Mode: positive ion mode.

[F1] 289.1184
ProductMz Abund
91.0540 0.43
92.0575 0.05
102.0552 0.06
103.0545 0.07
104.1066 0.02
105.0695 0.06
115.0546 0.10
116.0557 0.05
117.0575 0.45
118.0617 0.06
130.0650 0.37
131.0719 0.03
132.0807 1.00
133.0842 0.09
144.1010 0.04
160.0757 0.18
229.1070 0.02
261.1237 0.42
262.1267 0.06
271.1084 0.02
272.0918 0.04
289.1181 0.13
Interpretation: Ion formula probably C15H17N2O4+. Likely class: Carboxylic acids and derivatives. Confidence 0.66. Retention time: 335 s.
Fragment ions: m/z 91.0540 C7H7+; m/z 102.0552 C4H8NO2+; m/z 103.0545 C8H7+; m/z 105.0695 C8H9+; m/z 115.0546 C9H7+; m/z 117.0575 C8H7N+•; m/z 130.0650 C9H8N+; m/z 132.0807 C9H10N+; m/z 160.0757 C10H10NO+; m/z 261.1237 C14H17N2O3+ loss of CO; m/z 289.1181 C15H17N2O4+ precursor
Candidates for C15H16N2O4 [M+H]+, with the chance of each: CN1C(=O)C2(O)C(O)CCN2C(=O)C1=Cc1ccccc1: 21%; not listed: 79%

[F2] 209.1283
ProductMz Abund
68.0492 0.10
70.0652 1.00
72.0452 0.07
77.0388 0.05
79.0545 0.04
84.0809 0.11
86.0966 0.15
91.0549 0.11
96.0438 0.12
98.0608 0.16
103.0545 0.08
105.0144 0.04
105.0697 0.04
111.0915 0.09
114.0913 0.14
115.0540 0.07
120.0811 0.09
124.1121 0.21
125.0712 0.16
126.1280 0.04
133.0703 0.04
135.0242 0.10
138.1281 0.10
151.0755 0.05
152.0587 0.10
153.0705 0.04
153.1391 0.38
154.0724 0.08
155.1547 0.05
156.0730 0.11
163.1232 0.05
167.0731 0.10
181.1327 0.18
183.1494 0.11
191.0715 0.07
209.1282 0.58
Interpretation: The ion is C11H17N2O2+. Confidence 1.00. Retention time: 312 s.
Fragment ions: m/z 68.0492 C4H6N+; m/z 70.0652 C4H8N+; m/z 72.0452 C3H6NO+; m/z 77.0388 C6H5+; m/z 79.0545 C6H7+; m/z 84.0809 C5H10N+; m/z 86.0966 C5H12N+; m/z 91.0549 C7H7+; m/z 96.0438 C5H6NO+; m/z 98.0608 C5H8NO+; m/z 103.0545 C8H7+; m/z 105.0697 C8H9+; m/z 111.0915 C6H11N2+ loss of C5H6O2; m/z 114.0913 C6H12NO+ loss of C5H5NO; m/z 115.0540 C9H7+ loss of C2H10N2O2; m/z 120.0811 C8H10N+ loss of C3H7NO2; m/z 124.1121 C8H14N+ loss of C3H3NO2; m/z 125.0712 C6H9N2O+ loss of C5H8O; m/z 126.1280 C8H16N+ loss of C3HNO2; m/z 138.1281 C9H16N+ loss of C2HNO2; m/z 151.0755 C9H11O2+ loss of C2H6N2; m/z 153.1391 C9H17N2+ loss of C2O2; m/z 163.1232 C10H15N2+ loss of CH2O2; m/z 181.1327 C10H17N2O+ loss of CO; m/z 209.1282 C11H17N2O2+ precursor

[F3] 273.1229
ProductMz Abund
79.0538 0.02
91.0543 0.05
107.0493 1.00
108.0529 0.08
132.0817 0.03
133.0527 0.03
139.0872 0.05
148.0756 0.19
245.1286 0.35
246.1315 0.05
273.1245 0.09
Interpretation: C15H16N2O3, seen as [M+H]+. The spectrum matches 3-[(4-hydroxyphenyl)methylidene]-2-methyl-6,7,8,8a-tetrahydropyrrolo[1,2-a]pyrazine-1,4-dione, C1CCN2C(=O)C(=Cc3ccc(O)cc3)N(C)C(=O)C12 (MSI level 2). Retention time: 340 s.
Fragment ions: m/z 107.0493 C7H7O+; m/z 139.0872 C7H11N2O+; m/z 148.0756 C9H10NO+; m/z 245.1286 C14H17N2O2+ loss of CO; m/z 273.1245 C15H17N2O3+ precursor

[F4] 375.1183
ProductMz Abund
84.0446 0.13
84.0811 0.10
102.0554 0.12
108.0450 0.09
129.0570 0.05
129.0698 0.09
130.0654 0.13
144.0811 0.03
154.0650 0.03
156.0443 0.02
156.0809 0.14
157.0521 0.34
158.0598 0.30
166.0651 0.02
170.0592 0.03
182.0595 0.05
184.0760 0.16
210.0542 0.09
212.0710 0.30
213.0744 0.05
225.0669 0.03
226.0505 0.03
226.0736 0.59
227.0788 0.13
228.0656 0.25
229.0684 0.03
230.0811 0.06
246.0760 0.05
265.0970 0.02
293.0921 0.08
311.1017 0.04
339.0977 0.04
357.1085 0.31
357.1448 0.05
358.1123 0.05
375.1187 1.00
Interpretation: Level 4: C18H18N2O7 | [M+H]+. Retention time: 306 s.
Fragment ions: m/z 84.0446 C4H6NO+; m/z 84.0811 C5H10N+; m/z 102.0554 C4H8NO2+; m/z 108.0450 C6H6NO+; m/z 129.0698 C10H9+; m/z 130.0654 C9H8N+; m/z 144.0811 C10H10N+; m/z 154.0650 C11H8N+; m/z 156.0443 C10H6NO+; m/z 156.0809 C11H10N+; m/z 157.0521 C10H7NO+•; m/z 158.0598 C10H8NO+; m/z 170.0592 C11H8NO+; m/z 182.0595 C12H8NO+; m/z 184.0760 C12H10NO+; m/z 210.0542 C13H8NO2+; m/z 212.0710 C13H10NO2+; m/z 225.0669 C13H9N2O2+; m/z 226.0505 C13H8NO3+; m/z 226.0736 C13H10N2O2+•; m/z 228.0656 C13H10NO3+; m/z 230.0811 C13H12NO3+; m/z 246.0760 C13H12NO4+; m/z 265.0970 C16H13N2O2+; m/z 293.0921 C17H13N2O3+ loss of CH6O4; m/z 311.1017 C17H15N2O4+ loss of CH2O2 + H2O; m/z 339.0977 C18H15N2O5+ loss of 2 H2O; m/z 357.1085 C18H17N2O6+ loss of H2O; m/z 375.1187 C18H19N2O7+ precursor

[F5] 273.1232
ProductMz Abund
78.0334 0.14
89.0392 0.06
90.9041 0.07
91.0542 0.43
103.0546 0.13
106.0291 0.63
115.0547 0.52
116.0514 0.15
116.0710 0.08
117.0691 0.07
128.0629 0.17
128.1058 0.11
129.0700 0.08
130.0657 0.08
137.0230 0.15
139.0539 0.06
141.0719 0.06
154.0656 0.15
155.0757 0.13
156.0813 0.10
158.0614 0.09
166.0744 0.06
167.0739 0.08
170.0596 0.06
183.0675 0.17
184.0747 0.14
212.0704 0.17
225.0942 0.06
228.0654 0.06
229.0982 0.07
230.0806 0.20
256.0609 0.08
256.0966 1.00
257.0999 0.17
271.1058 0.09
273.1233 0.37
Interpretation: Likely formula C15H16N2O3 ([M+H]+, ion C15H17N2O3+). Confidence 0.85. Retention time: 326 s.
Fragment ions: m/z 78.0334 C5H4N+; m/z 89.0392 C7H5+; m/z 91.0542 C7H7+; m/z 103.0546 C8H7+; m/z 106.0291 C6H4NO+; m/z 115.0547 C9H7+; m/z 116.0710 C5H10NO2+; m/z 117.0691 C9H9+; m/z 128.0629 C10H8+•; m/z 129.0700 C10H9+; m/z 130.0657 C9H8N+; m/z 137.0230 C7H5O3+; m/z 139.0539 C11H7+; m/z 154.0656 C11H8N+; m/z 156.0813 C11H10N+; m/z 170.0596 C11H8NO+; m/z 183.0675 C12H9NO+•; m/z 212.0704 C13H10NO2+ loss of C2H7NO; m/z 228.0654 C13H10NO3+ loss of C2H7N; m/z 229.0982 C13H13N2O2+ loss of C2H4O; m/z 230.0806 C13H12NO3+ loss of C2H5N; m/z 256.0966 C15H14NO3+ loss of NH3; m/z 273.1233 C15H17N2O3+ precursor
Candidates for C15H16N2O3 [M+H]+, with the chance of each: Pestalamide C, NC(=O)c1cn(CCO)c(Cc2ccccc2)cc1=O: 35%; not listed: 65%

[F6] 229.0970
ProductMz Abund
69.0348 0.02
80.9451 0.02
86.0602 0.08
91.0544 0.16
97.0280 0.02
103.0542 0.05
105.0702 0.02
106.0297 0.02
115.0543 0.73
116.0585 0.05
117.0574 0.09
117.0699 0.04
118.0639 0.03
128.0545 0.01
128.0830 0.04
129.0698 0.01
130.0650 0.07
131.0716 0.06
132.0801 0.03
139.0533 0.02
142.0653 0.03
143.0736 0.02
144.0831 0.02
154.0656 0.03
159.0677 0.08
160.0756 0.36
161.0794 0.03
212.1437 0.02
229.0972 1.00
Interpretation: The ion is C13H13N2O2+. Confidence 1.00. Retention time: 330 s.
Fragment ions: m/z 86.0602 C4H8NO+; m/z 91.0544 C7H7+; m/z 103.0542 C8H7+; m/z 115.0543 C9H7+; m/z 117.0699 C9H9+; m/z 130.0650 C9H8N+ loss of C4H5NO2; m/z 132.0801 C9H10N+ loss of C4H3NO2; m/z 142.0653 C10H8N+ loss of C3H5NO2; m/z 159.0677 C10H9NO+•; m/z 160.0756 C10H10NO+ loss of C3H3NO; m/z 229.0972 C13H13N2O2+ precursor

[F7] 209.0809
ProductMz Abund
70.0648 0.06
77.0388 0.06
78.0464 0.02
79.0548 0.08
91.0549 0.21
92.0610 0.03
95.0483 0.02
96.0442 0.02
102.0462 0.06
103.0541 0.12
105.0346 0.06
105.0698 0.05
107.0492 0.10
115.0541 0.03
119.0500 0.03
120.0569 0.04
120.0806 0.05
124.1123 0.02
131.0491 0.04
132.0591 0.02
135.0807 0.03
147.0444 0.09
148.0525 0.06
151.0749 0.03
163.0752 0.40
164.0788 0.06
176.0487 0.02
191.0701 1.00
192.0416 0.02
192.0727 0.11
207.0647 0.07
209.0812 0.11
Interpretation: Likely formula C11H12O4 ([M+H]+, ion C11H13O4+). Confidence 0.95. Retention time: 318 s.
Fragment ions: m/z 77.0388 C6H5+; m/z 79.0548 C6H7+; m/z 91.0549 C7H7+; m/z 103.0541 C8H7+; m/z 105.0346 C7H5O+; m/z 105.0698 C8H9+; m/z 107.0492 C7H7O+; m/z 147.0444 C9H7O2+ loss of C2H6O2; m/z 163.0752 C10H11O2+ loss of CH2O2; m/z 191.0701 C11H11O3+ loss of H2O; m/z 209.0812 C11H13O4+ precursor

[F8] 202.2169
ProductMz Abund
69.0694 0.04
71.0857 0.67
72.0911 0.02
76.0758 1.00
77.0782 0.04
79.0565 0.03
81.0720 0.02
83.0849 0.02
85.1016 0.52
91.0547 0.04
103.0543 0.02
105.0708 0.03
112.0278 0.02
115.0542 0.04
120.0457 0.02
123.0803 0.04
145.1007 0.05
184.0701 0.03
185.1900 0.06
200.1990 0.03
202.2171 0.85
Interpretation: Likely formula C12H27NO ([M+H]+, ion C12H28NO+). Confidence 0.97. Retention time: 334 s.
Fragment ions: m/z 71.0857 C5H11+; m/z 76.0758 C3H10NO+; m/z 85.1016 C6H13+; m/z 185.1900 C12H25O+ loss of NH3; m/z 202.2171 C12H28NO+ precursor

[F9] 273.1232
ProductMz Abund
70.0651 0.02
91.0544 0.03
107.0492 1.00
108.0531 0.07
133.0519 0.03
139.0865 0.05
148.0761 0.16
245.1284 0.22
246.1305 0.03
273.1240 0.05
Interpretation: [M+H]+, C15H16N2O3, CN1C(=O)C2CCCN2C(=O)C1=Cc1ccc(O)cc1, 3-[(4-hydroxyphenyl)methylidene]-2-methyl-6,7,8,8a-tetrahydropyrrolo[1,2-a]pyrazine-1,4-dione [level 2]. Retention time: 340 s.
Fragment ions: m/z 107.0492 C7H7O+; m/z 139.0865 C7H11N2O+; m/z 148.0761 C9H10NO+; m/z 245.1284 C14H17N2O2+ loss of CO; m/z 273.1240 C15H17N2O3+ precursor

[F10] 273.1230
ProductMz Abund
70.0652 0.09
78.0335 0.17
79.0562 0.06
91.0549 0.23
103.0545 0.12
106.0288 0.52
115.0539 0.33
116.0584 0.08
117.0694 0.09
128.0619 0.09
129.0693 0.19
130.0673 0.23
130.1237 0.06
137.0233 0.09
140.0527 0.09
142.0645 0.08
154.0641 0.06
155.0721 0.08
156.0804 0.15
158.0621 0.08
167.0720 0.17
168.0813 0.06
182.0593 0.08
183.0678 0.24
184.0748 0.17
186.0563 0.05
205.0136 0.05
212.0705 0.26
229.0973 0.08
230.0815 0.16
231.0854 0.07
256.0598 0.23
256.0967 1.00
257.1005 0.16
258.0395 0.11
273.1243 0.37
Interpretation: Likely formula C15H16N2O3 ([M+H]+, ion C15H17N2O3+). Confidence 0.85. Retention time: 327 s.
Fragment ions: m/z 70.0652 C4H8N+; m/z 78.0335 C5H4N+; m/z 91.0549 C7H7+; m/z 103.0545 C8H7+; m/z 106.0288 C6H4NO+; m/z 115.0539 C9H7+; m/z 117.0694 C9H9+; m/z 129.0693 C10H9+; m/z 137.0233 C7H5O3+; m/z 142.0645 C10H8N+; m/z 156.0804 C11H10N+; m/z 168.0813 C12H10N+; m/z 182.0593 C12H8NO+ loss of C3H9NO2; m/z 183.0678 C12H9NO+•; m/z 212.0705 C13H10NO2+ loss of C2H7NO; m/z 229.0973 C13H13N2O2+ loss of C2H4O; m/z 230.0815 C13H12NO3+ loss of C2H5N; m/z 256.0967 C15H14NO3+ loss of NH3; m/z 273.1243 C15H17N2O3+ precursor
Candidates for C15H16N2O3 [M+H]+, with the chance of each: Pestalamide C, NC(=O)c1cn(CCO)c(Cc2ccccc2)cc1=O: 35%; not listed: 65%

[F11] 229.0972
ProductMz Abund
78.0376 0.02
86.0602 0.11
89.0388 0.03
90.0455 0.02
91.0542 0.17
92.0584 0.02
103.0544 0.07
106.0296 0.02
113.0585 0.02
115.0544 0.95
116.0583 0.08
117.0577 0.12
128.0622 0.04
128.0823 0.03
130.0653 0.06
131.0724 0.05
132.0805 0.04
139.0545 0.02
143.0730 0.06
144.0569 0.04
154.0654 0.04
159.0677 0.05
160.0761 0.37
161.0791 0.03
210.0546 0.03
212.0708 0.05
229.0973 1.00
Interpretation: The ion is C13H13N2O2+. Confidence 1.00. Retention time: 328 s.
Fragment ions: m/z 86.0602 C4H8NO+; m/z 91.0542 C7H7+; m/z 103.0544 C8H7+; m/z 115.0544 C9H7+; m/z 130.0653 C9H8N+ loss of C4H5NO2; m/z 154.0654 C11H8N+ loss of C2H5NO2; m/z 160.0761 C10H10NO+ loss of C3H3NO; m/z 212.0708 C13H10NO2+ loss of NH3; m/z 229.0973 C13H13N2O2+ precursor

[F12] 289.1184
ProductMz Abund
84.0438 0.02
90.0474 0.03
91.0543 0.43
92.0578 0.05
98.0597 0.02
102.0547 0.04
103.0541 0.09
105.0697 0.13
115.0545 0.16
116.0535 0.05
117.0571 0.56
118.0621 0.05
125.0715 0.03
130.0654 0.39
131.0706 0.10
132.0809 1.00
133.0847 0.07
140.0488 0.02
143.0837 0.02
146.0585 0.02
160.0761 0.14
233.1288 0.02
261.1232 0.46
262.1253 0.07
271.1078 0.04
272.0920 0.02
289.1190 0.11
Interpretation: Ion formula probably C15H17N2O4+. Likely class: Carboxylic acids and derivatives. Confidence 0.66. Retention time: 336 s.
Fragment ions: m/z 91.0543 C7H7+; m/z 103.0541 C8H7+; m/z 105.0697 C8H9+; m/z 115.0545 C9H7+; m/z 117.0571 C8H7N+•; m/z 130.0654 C9H8N+; m/z 132.0809 C9H10N+; m/z 160.0761 C10H10NO+; m/z 261.1232 C14H17N2O3+ loss of CO; m/z 289.1190 C15H17N2O4+ precursor
Candidates for C15H16N2O4 [M+H]+, with the chance of each: CN1C(=O)C2(O)C(O)CCN2C(=O)C1=Cc1ccccc1: 21%; not listed: 79%

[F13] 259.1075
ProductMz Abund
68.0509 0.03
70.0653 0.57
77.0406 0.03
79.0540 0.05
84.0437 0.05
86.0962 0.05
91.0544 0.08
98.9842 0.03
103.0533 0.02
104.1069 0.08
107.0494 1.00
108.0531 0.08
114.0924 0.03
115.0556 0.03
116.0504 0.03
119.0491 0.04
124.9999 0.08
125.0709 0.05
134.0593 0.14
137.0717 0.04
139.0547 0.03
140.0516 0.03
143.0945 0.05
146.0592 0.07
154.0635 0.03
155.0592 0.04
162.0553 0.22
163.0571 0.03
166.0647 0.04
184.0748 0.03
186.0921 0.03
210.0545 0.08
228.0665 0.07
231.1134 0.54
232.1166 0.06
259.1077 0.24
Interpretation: Likely formula C14H14N2O3 ([M+H]+, ion C14H15N2O3+). Confidence 0.99. Retention time: 312 s.
Fragment ions: m/z 70.0653 C4H8N+; m/z 79.0540 C6H7+; m/z 84.0437 C4H6NO+; m/z 91.0544 C7H7+; m/z 107.0494 C7H7O+; m/z 125.0709 C6H9N2O+; m/z 134.0593 C8H8NO+; m/z 146.0592 C9H8NO+; m/z 162.0553 C9H8NO2+ loss of C5H7NO; m/z 166.0647 C12H8N+ loss of C2H7NO3; m/z 210.0545 C13H8NO2+ loss of CH7NO; m/z 228.0665 C13H10NO3+ loss of CH5N; m/z 231.1134 C13H15N2O2+ loss of CO; m/z 259.1077 C14H15N2O3+ precursor
Candidates for C14H14N2O3 [M+H]+, with the chance of each: O=C1NC(=Cc2ccc(O)cc2)C(=O)N2CCCC12 (in silico): 19%; not listed: 81%

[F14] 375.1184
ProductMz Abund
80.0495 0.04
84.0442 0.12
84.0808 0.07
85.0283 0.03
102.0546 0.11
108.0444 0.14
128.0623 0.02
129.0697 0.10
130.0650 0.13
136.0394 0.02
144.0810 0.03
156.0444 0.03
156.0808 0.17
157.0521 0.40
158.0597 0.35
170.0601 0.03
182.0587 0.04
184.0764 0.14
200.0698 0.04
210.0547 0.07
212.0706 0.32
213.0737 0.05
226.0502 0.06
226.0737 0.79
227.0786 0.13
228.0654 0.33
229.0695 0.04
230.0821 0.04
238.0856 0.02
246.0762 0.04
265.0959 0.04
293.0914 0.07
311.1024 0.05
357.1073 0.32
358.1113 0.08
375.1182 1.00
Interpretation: Formula only (level 4): C18H18N2O7, [M+H]+. Retention time: 303 s.
Fragment ions: m/z 80.0495 C5H6N+; m/z 84.0442 C4H6NO+; m/z 84.0808 C5H10N+; m/z 102.0546 C4H8NO2+; m/z 108.0444 C6H6NO+; m/z 129.0697 C10H9+; m/z 130.0650 C9H8N+; m/z 144.0810 C10H10N+; m/z 156.0808 C11H10N+; m/z 157.0521 C10H7NO+•; m/z 158.0597 C10H8NO+; m/z 170.0601 C11H8NO+; m/z 184.0764 C12H10NO+; m/z 200.0698 C12H10NO2+; m/z 210.0547 C13H8NO2+; m/z 212.0706 C13H10NO2+; m/z 226.0502 C13H8NO3+; m/z 226.0737 C13H10N2O2+•; m/z 228.0654 C13H10NO3+; m/z 230.0821 C13H12NO3+; m/z 246.0762 C13H12NO4+; m/z 293.0914 C17H13N2O3+ loss of CH6O4; m/z 311.1024 C17H15N2O4+ loss of CH2O2 + H2O; m/z 357.1073 C18H17N2O6+ loss of H2O; m/z 375.1182 C18H19N2O7+ precursor

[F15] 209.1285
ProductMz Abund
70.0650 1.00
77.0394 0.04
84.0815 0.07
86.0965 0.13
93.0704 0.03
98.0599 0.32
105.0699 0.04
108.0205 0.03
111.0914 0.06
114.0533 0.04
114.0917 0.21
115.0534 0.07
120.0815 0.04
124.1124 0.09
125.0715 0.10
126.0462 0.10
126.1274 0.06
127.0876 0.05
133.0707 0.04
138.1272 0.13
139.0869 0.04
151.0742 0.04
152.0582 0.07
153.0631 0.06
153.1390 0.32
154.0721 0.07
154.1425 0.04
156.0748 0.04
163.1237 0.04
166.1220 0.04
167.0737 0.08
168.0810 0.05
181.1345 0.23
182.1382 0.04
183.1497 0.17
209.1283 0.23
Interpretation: The ion is C11H17N2O2+. Likely class: Carboxylic acids and derivatives. Confidence 1.00. Retention time: 311 s.
Fragment ions: m/z 70.0650 C4H8N+; m/z 84.0815 C5H10N+; m/z 86.0965 C5H12N+; m/z 98.0599 C5H8NO+; m/z 111.0914 C6H11N2+ loss of C5H6O2; m/z 114.0917 C6H12NO+ loss of C5H5NO; m/z 115.0534 C9H7+ loss of C2H10N2O2; m/z 120.0815 C8H10N+ loss of C3H7NO2; m/z 124.1124 C8H14N+ loss of C3H3NO2; m/z 125.0715 C6H9N2O+ loss of C5H8O; m/z 126.0462 C10H6+•; m/z 126.1274 C8H16N+ loss of C3HNO2; m/z 127.0876 C6H11N2O+ loss of C5H6O; m/z 138.1272 C9H16N+ loss of C2HNO2; m/z 153.1390 C9H17N2+ loss of C2O2; m/z 181.1345 C10H17N2O+ loss of CO; m/z 209.1283 C11H17N2O2+ precursor

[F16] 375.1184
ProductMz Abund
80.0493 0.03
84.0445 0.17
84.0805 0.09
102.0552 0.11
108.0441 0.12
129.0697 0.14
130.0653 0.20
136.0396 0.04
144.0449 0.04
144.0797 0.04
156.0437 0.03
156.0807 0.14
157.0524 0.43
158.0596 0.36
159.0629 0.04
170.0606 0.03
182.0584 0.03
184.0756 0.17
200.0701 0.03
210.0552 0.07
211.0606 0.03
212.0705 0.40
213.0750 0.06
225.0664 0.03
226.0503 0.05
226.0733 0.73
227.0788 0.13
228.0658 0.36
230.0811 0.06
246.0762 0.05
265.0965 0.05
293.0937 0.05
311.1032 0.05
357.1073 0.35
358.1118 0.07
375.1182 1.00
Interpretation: Best formula C18H18N2O7 as [M+H]+; not identified further. Retention time: 302 s.
Fragment ions: m/z 80.0493 C5H6N+; m/z 84.0445 C4H6NO+; m/z 84.0805 C5H10N+; m/z 102.0552 C4H8NO2+; m/z 108.0441 C6H6NO+; m/z 129.0697 C10H9+; m/z 130.0653 C9H8N+; m/z 136.0396 C7H6NO2+; m/z 144.0449 C9H6NO+; m/z 156.0807 C11H10N+; m/z 157.0524 C10H7NO+•; m/z 158.0596 C10H8NO+; m/z 170.0606 C11H8NO+; m/z 184.0756 C12H10NO+; m/z 210.0552 C13H8NO2+; m/z 212.0705 C13H10NO2+; m/z 226.0503 C13H8NO3+; m/z 226.0733 C13H10N2O2+•; m/z 228.0658 C13H10NO3+; m/z 230.0811 C13H12NO3+; m/z 246.0762 C13H12NO4+; m/z 265.0965 C16H13N2O2+; m/z 311.1032 C17H15N2O4+ loss of CH2O2 + H2O; m/z 357.1073 C18H17N2O6+ loss of H2O; m/z 375.1182 C18H19N2O7+ precursor

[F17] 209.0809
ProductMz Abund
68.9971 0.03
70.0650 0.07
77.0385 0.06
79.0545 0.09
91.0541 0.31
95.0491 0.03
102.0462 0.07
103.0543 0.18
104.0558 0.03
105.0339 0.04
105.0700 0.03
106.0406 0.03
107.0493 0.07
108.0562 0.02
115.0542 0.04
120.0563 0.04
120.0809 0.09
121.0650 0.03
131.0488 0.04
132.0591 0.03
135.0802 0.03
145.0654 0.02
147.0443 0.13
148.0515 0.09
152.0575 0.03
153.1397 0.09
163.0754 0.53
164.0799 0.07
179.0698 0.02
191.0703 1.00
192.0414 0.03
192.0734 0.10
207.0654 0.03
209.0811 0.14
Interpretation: Likely formula C11H12O4 ([M+H]+, ion C11H13O4+). Likely class: Benzopyrans. Confidence 0.94. Retention time: 317 s.
Fragment ions: m/z 77.0385 C6H5+; m/z 79.0545 C6H7+; m/z 91.0541 C7H7+; m/z 103.0543 C8H7+; m/z 105.0339 C7H5O+; m/z 107.0493 C7H7O+; m/z 131.0488 C9H7O+ loss of C2H6O3; m/z 147.0443 C9H7O2+ loss of C2H6O2; m/z 163.0754 C10H11O2+ loss of CH2O2; m/z 191.0703 C11H11O3+ loss of H2O; m/z 209.0811 C11H13O4+ precursor

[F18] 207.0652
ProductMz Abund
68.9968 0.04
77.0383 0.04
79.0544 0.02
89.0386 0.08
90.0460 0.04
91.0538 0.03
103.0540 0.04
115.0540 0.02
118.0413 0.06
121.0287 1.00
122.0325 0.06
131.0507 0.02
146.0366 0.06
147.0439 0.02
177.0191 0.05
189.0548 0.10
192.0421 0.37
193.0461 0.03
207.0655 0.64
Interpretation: The ion is C11H11O4+. Confidence 1.00. Retention time: 343 s.
Fragment ions: m/z 68.9968 C3HO2+; m/z 89.0386 C7H5+; m/z 121.0287 C7H5O2+ loss of C4H6O2; m/z 177.0191 C9H5O4+ loss of C2H6; m/z 189.0548 C11H9O3+ loss of H2O; m/z 192.0421 C10H8O4+•; m/z 207.0655 C11H11O4+ precursor

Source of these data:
Sample origin: Talaromyces amestolkiae
Acquired on: impact II
Preparation in this study: Fungal extracts analyzed on a Bruker Impact II QTOF mass spectrometer.
Material: fungal extract
Study: Set of Amazonian fungal strains part 3
